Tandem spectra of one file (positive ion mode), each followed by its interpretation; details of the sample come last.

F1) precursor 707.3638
LOW ABUNDANCE [<10%]: 130.066, 131.072, 150.090 [C9H12NO+], 168.082, 170.095 [C12H12N+], 174.093, 182.112 [C5H16N3O4+], 195.108, 207.110, 208.113, 218.094 [C8H16N3O2S+], 248.135, 254.117, 274.123, 275.126, 277.164 [C14H21N4O2+], 371.179, 372.180
LESS ABUNDANT [10-40%]: 122.096 [C8H12N+], 144.081 [C10H10N+], 156.080 [C11H10N+], 157.082, 180.101 [C10H14NO2+], 181.104, 194.104, 206.115 [C10H14N4O+•], 222.127, 223.130, 246.127, 247.131 [C13H17N3O2+•], 305.163, 306.157 [C16H22N2O4+•], 307.151 [C21H23S+], 339.197
ABUNDANT [>40%]: 337.190, 338.193 [C22H28NS+]
[M+H]+, C42H50N4O4S, CC=C1CN(C)C2Cc3c([nH]c4ccccc34)C(SC3CC4C(=CC)CN(C)C(Cc5c3[nH]c3ccccc53)C4C(=O)OC)CC1C2C(=O)OC, Theionbrunonine A [level 2]. Observed at 15.6 min.

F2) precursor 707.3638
LESS ABUNDANT [10-40%]: 120.080, 129.070 [C10H9+], 130.066, 132.078, 146.096 [C10H12N+], 150.092 [C9H12NO+], 157.083, 168.081 [C12H10N+], 174.090 [C9H10N4+•], 192.081, 193.088 [C8H17O3S+], 195.100, 206.108, 208.108 [C10H14N3O2+], 217.089 [C10H17O3S+], 218.093 [C11H12N3O2+], 220.107 [C11H14N3O2+], 223.130, 231.104 [C11H19O3S+], 232.108, 233.113, 247.129, 248.135, 274.123, 337.188 [C13H29N4O4S+], 338.193 [C22H28NS+]
ABUNDANT [>40%]: 122.096 [C8H12N+], 131.072 [C9H9N+•], 144.080 [C10H10N+], 156.080 [C11H10N+], 180.101 [C10H14NO2+], 181.102, 194.097, 207.106, 222.125 [C8H20N3O2S+], 246.127
Formula C42H50N4O4S, ion [M+H]+. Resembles Theionbrunonine A (CC=C1CN(C)C2Cc3c([nH]c4ccccc34)C(SC3CC4C(=CC)CN(C)C(Cc5c3[nH]c3ccccc53)C4C(=O)OC)CC1C2C(=O)OC) but not peak for peak; possibly an isomer. Observed at 15.6 min.

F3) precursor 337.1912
LESS ABUNDANT [10-40%]: 107.072 [C7H9N+•], 120.080 [C8H10N+], 123.100, 128.060, 129.069 [C10H9+], 131.072 [C9H9N+•], 144.080 [C10H10N+], 154.065 [C11H8N+], 166.068, 168.080 [C12H10N+], 180.090, 181.090, 191.073, 192.082, 193.088 [C14H11N+•], 207.102, 208.110, 219.101, 220.110, 221.117, 222.125, 230.095, 233.104, 246.125
ABUNDANT [>40%]: 122.096 [C8H12N+], 130.066 [C9H8N+], 156.081 [C11H10N+], 167.073 [C12H9N+•], 194.093, 204.080 [C15H10N+], 205.088 [C15H11N+•], 206.095 [C15H12N+], 217.087 [C16H11N+•], 218.095 [C16H12N+], 231.103 [C17H13N+•], 232.110
The ion is C21H25N2O2+. Observed at 15.6 min.

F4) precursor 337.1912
LESS ABUNDANT [10-40%]: 103.054 [C8H7+], 107.073 [C7H9N+•], 115.054 [C9H7+], 120.080 [C8H10N+], 122.096 [C8H12N+], 127.054 [C10H7+], 129.068 [C10H9+], 131.070, 144.079, 152.061 [C12H8+•], 154.065 [C11H8N+], 155.070, 165.071, 166.066, 168.079, 178.074 [C9H10N2O2+•], 179.075, 181.086, 191.073 [C14H9N+•], 192.080 [C14H10N+], 193.087 [C14H11N+•], 194.095, 203.076, 206.095 [C15H12N+], 207.102, 216.080, 231.102
ABUNDANT [>40%]: 128.059, 130.065 [C9H8N+], 167.073 [C12H9N+•], 180.081 [C13H10N+], 204.080 [C15H10N+], 205.087, 217.088 [C16H11N+•], 218.094, 230.095
The ion is C21H25N2O2+. Observed at 15.6 min.

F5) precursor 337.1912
LESS ABUNDANT [10-40%]: 103.054 [C8H7+], 107.073 [C7H9N+•], 115.054 [C9H7+], 117.058 [C8H7N+•], 120.080 [C8H10N+], 127.054 [C10H7+], 129.066 [C5H9N2O2+], 139.054 [C11H7+], 140.052, 151.054 [C12H7+], 152.061 [C12H8+•], 154.065 [C11H8N+], 165.069 [C13H9+], 166.066, 168.078, 176.060, 178.072 [C9H10N2O2+•], 179.075, 180.080 [C13H10N+], 189.068 [C15H9+], 190.067, 192.079, 193.087, 202.074, 203.074, 205.085, 206.094, 218.093, 230.096
ABUNDANT [>40%]: 128.058, 130.065 [C9H8N+], 167.072 [C12H9N+•], 191.072 [C14H9N+•], 204.080 [C15H10N+], 216.080, 217.087 [C16H11N+•]
The ion is C21H25N2O2+. Observed at 15.6 min.

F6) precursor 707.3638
LOW ABUNDANCE [<10%]: 131.073, 146.097, 150.091 [C9H12NO+], 170.096 [C12H12N+], 195.104, 208.111, 218.094 [C8H16N3O2S+], 248.137, 252.102 [C16H14NO2+], 254.118 [C16H16NO2+], 275.125, 277.168 [C11H25N4O2S+], 305.164, 372.182
LESS ABUNDANT [10-40%]: 122.097, 130.067 [C6H12NS+], 144.081 [C10H10N+], 156.081 [C11H10N+], 157.085, 181.104, 182.114, 194.103, 206.117 [C12H16NO2+], 207.114, 223.132, 246.128, 247.133, 274.124 [C14H18N4S+•], 306.160, 307.153, 339.196, 371.177
ABUNDANT [>40%]: 180.102 [C10H14NO2+], 222.128, 337.192 [C18H29N2O2S+], 338.195
Neutral formula C42H50N4O4S ([M+H]+); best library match Theionbrunonine A, SMILES CC=C1CN(C)C2Cc3c([nH]c4ccccc34)C(SC3CC4C(=CC)CN(C)C(Cc5c3[nH]c3ccccc53)C4C(=O)OC)CC1C2C(=O)OC. Observed at 15.7 min.

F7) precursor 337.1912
LESS ABUNDANT [10-40%]: 107.073 [C7H9N+•], 115.055 [C9H7+], 120.081 [C8H10N+], 128.060, 129.070 [C10H9+], 131.073 [C9H9N+•], 143.074, 144.081 [C10H10N+], 155.073 [C11H9N+•], 168.081 [C12H10N+], 181.090, 191.074, 192.082, 193.090, 207.102, 208.110, 219.103, 221.117, 222.125, 230.097, 232.111 [C17H14N+], 233.107, 246.126 [C18H16N+]
ABUNDANT [>40%]: 122.097 [C8H12N+], 130.066, 156.081 [C11H10N+], 167.074, 180.091, 194.094, 204.081 [C15H10N+], 205.089 [C15H11N+•], 206.097, 217.089 [C16H11N+•], 218.096 [C16H12N+], 220.111 [C16H14N+], 231.104 [C17H13N+•]
The ion is C21H25N2O2+. Observed at 15.7 min.

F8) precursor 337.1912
LESS ABUNDANT [10-40%]: 103.054 [C8H7+], 107.073 [C7H9N+•], 115.055 [C9H7+], 117.059, 120.080 [C8H10N+], 127.054 [C10H7+], 129.066 [C5H9N2O2+], 139.054 [C11H7+], 140.053, 151.055, 152.062 [C12H8+•], 154.066, 165.070 [C13H9+], 166.067, 168.078, 178.072 [C9H10N2O2+•], 179.074, 180.081 [C13H10N+], 189.069 [C15H9+], 190.068, 192.080 [C14H10N+], 193.086, 202.075, 203.075, 205.086, 218.095 [C16H12N+], 228.081, 229.088, 230.096
ABUNDANT [>40%]: 128.059, 130.065 [C9H8N+], 167.073 [C12H9N+•], 191.074, 204.081 [C15H10N+], 216.081, 217.088 [C16H11N+•]
The ion is C21H25N2O2+. Observed at 15.7 min.

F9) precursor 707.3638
LOW ABUNDANCE [<10%]: 130.065 [C9H8N+ indolylmethyl (quinolinium)], 131.072, 132.081 [C9H10N+], 146.095 [C10H12N+], 150.090 [C9H12NO+], 168.082, 170.094, 174.093, 195.112, 248.129, 254.115, 274.121, 275.124, 277.165 [C14H21N4O2+], 305.163, 307.154 [C18H19N4O+]
LESS ABUNDANT [10-40%]: 122.095 [C8H12N+], 144.079 [C10H10N+], 156.080 [C11H10N+], 157.083, 180.101 [C10H14NO2+], 181.104, 182.114, 194.102, 206.114, 207.111, 222.126 [C8H20N3O2S+], 223.131 [C11H17N3O2+•], 246.127, 247.132 [C15H19O3+], 306.158 [C19H20N3O+], 339.194, 371.178, 372.180 [C16H28N4O4S+•]
ABUNDANT [>40%]: 337.190, 338.194
C42H50N4O4S, seen as [M+H]+. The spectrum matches Theionbrunonine A, COC(=O)C1C2CC(SC3CC4C(=CC)CN(C)C(Cc5c3[nH]c3ccccc53)C4C(=O)OC)c3[nH]c4ccccc4c3CC1N(C)CC2=CC (MSI level 2). Compound class: Alkaloids and derivatives > Vobasan alkaloids. Observed at 15.7 min.

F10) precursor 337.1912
LESS ABUNDANT [10-40%]: 107.074, 120.081 [C8H10N+], 128.060, 129.069 [C10H9+], 131.072 [C9H9N+•], 144.080 [C10H10N+], 154.064 [C11H8N+], 168.080 [C12H10N+], 180.090, 181.088 [C13H11N+•], 182.099, 191.073 [C14H9N+•], 192.083, 193.088 [C14H11N+•], 194.092, 207.102, 208.109, 219.102, 220.110, 221.117, 222.123, 230.095, 232.109, 233.109, 246.125, 247.129
ABUNDANT [>40%]: 122.096 [C8H12N+], 130.065 [C9H8N+], 156.080 [C11H10N+], 167.072 [C12H9N+•], 204.080 [C15H10N+], 205.087 [C15H11N+•], 206.095 [C15H12N+], 217.088 [C16H11N+•], 218.096 [C16H12N+], 231.103 [C17H13N+•]
The ion is C21H25N2O2+. Observed at 15.8 min.

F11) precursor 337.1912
LESS ABUNDANT [10-40%]: 103.054 [C8H7+], 107.072 [C7H9N+•], 115.054 [C9H7+], 117.060, 120.080 [C8H10N+], 122.096 [C8H12N+], 127.053 [C10H7+], 128.060, 129.069 [C10H9+], 131.070, 144.080 [C10H10N+], 154.065 [C11H8N+], 155.071, 156.080 [C11H10N+], 165.071, 166.067, 168.079, 178.077 [C14H10+•], 179.077, 181.087, 191.073 [C14H9N+•], 192.081 [C14H10N+], 193.087, 194.094, 216.081, 231.101, 232.107
ABUNDANT [>40%]: 130.065 [C9H8N+], 167.073 [C12H9N+•], 180.081 [C13H10N+], 204.080 [C15H10N+], 205.087, 206.095 [C15H12N+], 217.088 [C16H11N+•], 218.094, 230.096
The ion is C21H25N2O2+. Observed at 15.8 min.

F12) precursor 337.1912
LESS ABUNDANT [10-40%]: 103.054 [C8H7+], 107.072 [C7H9N+•], 117.058, 120.080 [C8H10N+], 127.054 [C10H7+], 129.067, 139.054 [C11H7+], 140.054, 151.054 [C12H7+], 152.061 [C12H8+•], 154.065 [C11H8N+], 165.069 [C13H9+], 166.065 [C12H8N+], 168.077, 176.061 [C14H8+•], 177.065 [C9H9N2O2+], 178.071, 179.075, 180.080 [C13H10N+], 189.069 [C15H9+], 190.067, 192.079 [C14H10N+], 202.075, 203.075, 205.085, 206.094, 218.094, 230.096
ABUNDANT [>40%]: 115.054 [C9H7+], 128.059, 130.065 [C9H8N+], 167.072 [C12H9N+•], 191.072 [C14H9N+•], 204.080 [C15H10N+], 216.080, 217.087 [C16H11N+•]
The ion is C21H25N2O2+. Observed at 15.8 min.

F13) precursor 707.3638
LOW ABUNDANCE [<10%]: 130.067, 131.070 [C6H11O3+], 150.091 [C9H12NO+], 157.084, 168.083 [C9H14NS+], 174.092 [C11H12NO+], 182.117 [C10H16NO2+], 207.107, 208.108 [C10H14N3O2+], 218.097, 224.138, 247.129, 248.139 [C13H18N3O2+], 252.101, 254.118 [C16H16NO2+], 274.121, 277.167, 307.150 [C21H23S+], 339.198, 373.180
LESS ABUNDANT [10-40%]: 122.096 [C8H12N+], 144.081 [C10H10N+], 156.080 [C11H10N+], 181.103, 194.099 [C11H16NS+], 206.115 [C10H14N4O+•], 223.132, 246.127, 305.165, 306.160, 371.177, 372.182
ABUNDANT [>40%]: 180.101 [C10H14NO2+], 222.127, 337.190, 338.195 [C16H26N4O4+•]
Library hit: Theionbrunonine A; C42H50N4O4S; [M+H]+; CC=C1CN(C)C2Cc3c([nH]c4ccccc34)C(SC3CC4C(=CC)CN(C)C(Cc5c3[nH]c3ccccc53)C4C(=O)OC)CC1C2C(=O)OC. Isomers are not excluded. Observed at 15.8 min.

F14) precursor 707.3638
LESS ABUNDANT [10-40%]: 121.085, 129.070 [C10H9+], 130.066 [C9H8N+], 131.071, 146.096 [C10H12N+], 157.083, 167.075, 168.080, 169.085, 170.096 [C12H12N+], 174.092 [C11H12NO+], 181.104, 182.111, 192.083, 193.089 [C8H17O3S+], 195.101, 206.110, 208.108 [C12H16O3+•], 218.096, 219.100, 220.111, 231.101 [C14H15O3+], 232.109 [C14H16O3+•], 234.126, 246.128, 247.129, 337.191 [C21H25N2O2+], 338.193 [C22H28NS+]
ABUNDANT [>40%]: 122.096 [C8H12N+], 144.081 [C10H10N+], 156.080 [C11H10N+], 180.101 [C10H14NO2+], 194.098, 207.105 [C9H19O3S+], 222.126, 223.129
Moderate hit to Theionbrunonine A, CC=C1CN(C)C2Cc3c([nH]c4ccccc34)C(SC3CC4C(=CC)CN(C)C(Cc5c3[nH]c3ccccc53)C4C(=O)OC)CC1C2C(=O)OC; C42H50N4O4S as [M+H]+. The formula is firmer than the structure. Observed at 15.8 min.

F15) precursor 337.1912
LESS ABUNDANT [10-40%]: 120.081 [C8H10N+], 123.099, 128.060, 129.069 [C10H9+], 131.072, 144.081 [C10H10N+], 154.065 [C11H8N+], 155.073 [C11H9N+•], 166.068, 168.081 [C12H10N+], 181.090, 191.075, 192.082, 193.088 [C14H11N+•], 194.094, 207.103 [C15H13N+•], 208.111 [C15H14N+], 219.101, 220.111 [C16H14N+], 221.118 [C16H15N+•], 222.126 [C16H16N+], 230.096, 232.110 [C17H14N+], 246.126 [C18H16N+], 247.129
ABUNDANT [>40%]: 122.096 [C8H12N+], 130.066 [C9H8N+], 156.080 [C11H10N+], 167.073 [C12H9N+•], 180.092 [C14H12+•], 204.081 [C15H10N+], 205.087 [C15H11N+•], 206.097 [C15H12N+], 217.088 [C16H11N+•], 218.095 [C16H12N+], 231.103 [C17H13N+•]
The ion is C21H25N2O2+. Observed at 15.8 min.

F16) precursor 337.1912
LESS ABUNDANT [10-40%]: 103.054 [C8H7+], 107.073 [C7H9N+•], 115.053 [C9H7+], 120.081 [C8H10N+], 122.096 [C8H12N+], 127.054 [C10H7+], 129.069 [C10H9+], 131.071, 143.073 [C10H9N+•], 144.079, 152.061 [C12H8+•], 154.065 [C11H8N+], 156.079, 165.073, 166.067, 168.079, 178.077 [C14H10+•], 181.086, 192.080 [C14H10N+], 193.087 [C14H11N+•], 194.095 [C14H12N+], 207.100, 216.080, 231.102 [C17H13N+•], 232.109
ABUNDANT [>40%]: 128.060, 130.065 [C9H8N+], 167.073 [C12H9N+•], 180.081 [C13H10N+], 191.074, 204.080 [C15H10N+], 205.087 [C15H11N+•], 206.096 [C15H12N+], 217.088 [C16H11N+•], 218.094, 230.096
The ion is C21H25N2O2+. Observed at 15.9 min.

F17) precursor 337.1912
LESS ABUNDANT [10-40%]: 103.055 [C8H7+], 107.073 [C7H9N+•], 115.054 [C9H7+], 117.059, 120.080 [C8H10N+], 127.053 [C10H7+], 129.067, 130.066 [C9H8N+], 139.055, 140.053, 151.055 [C12H7+], 152.060, 154.065 [C11H8N+], 165.070, 166.066, 168.077, 176.061 [C14H8+•], 178.071, 179.075, 180.080 [C13H10N+], 189.070 [C15H9+], 190.067, 191.073 [C14H9N+•], 192.080 [C14H10N+], 193.087, 202.076 [C16H10+•], 203.076, 205.084, 218.094, 228.081, 230.097
ABUNDANT [>40%]: 128.059, 167.072 [C12H9N+•], 204.080 [C15H10N+], 216.080, 217.088 [C16H11N+•]
The ion is C21H25N2O2+. Observed at 15.9 min.

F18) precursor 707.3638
LOW ABUNDANCE [<10%]: 131.074, 132.079 [C9H10N+], 145.086, 146.097, 150.091 [C9H12NO+], 157.083, 158.094, 168.088, 170.094, 207.114, 252.104 [C13H18NO2S+], 277.165 [C14H21N4O2+], 305.163, 307.153 [C18H19N4O+], 373.176
LESS ABUNDANT [10-40%]: 122.095 [C8H12N+], 130.067 [C6H12NS+], 144.080 [C10H10N+], 156.081 [C11H10N+], 181.103, 182.113 [C5H16N3O4+], 194.099 [C11H16NS+], 195.117, 206.117 [C12H16NO2+], 222.127, 223.130 [C11H17N3O2+•], 246.129 [C15H20NS+], 247.132 [C15H19O3+], 274.125 [C16H20NOS+], 306.155 [C16H22N2O4+•], 339.195, 371.177, 372.182
ABUNDANT [>40%]: 180.101 [C10H14NO2+], 337.192, 338.194 [C16H26N4O4+•]
[M+H]+ of Theionbrunonine A (C42H50N4O4S); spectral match. CC=C1CN(C)C2Cc3c([nH]c4ccccc34)C(SC3CC4C(=CC)CN(C)C(Cc5c3[nH]c3ccccc53)C4C(=O)OC)CC1C2C(=O)OC Regioisomers cannot be ruled out by MS2. Observed at 15.9 min.

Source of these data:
Source: Mostuea brunonis
Acquired on: Agilent 6530 QTOF
Preparation in this study: Stem alkaloid extract analysed on an Agilent 6530 QTOF.
Run details: extract: alkaloid extract; material: stem; method: Agilent 6530 QTOF
Project: Mostuea brunonis stem alkaloid extract
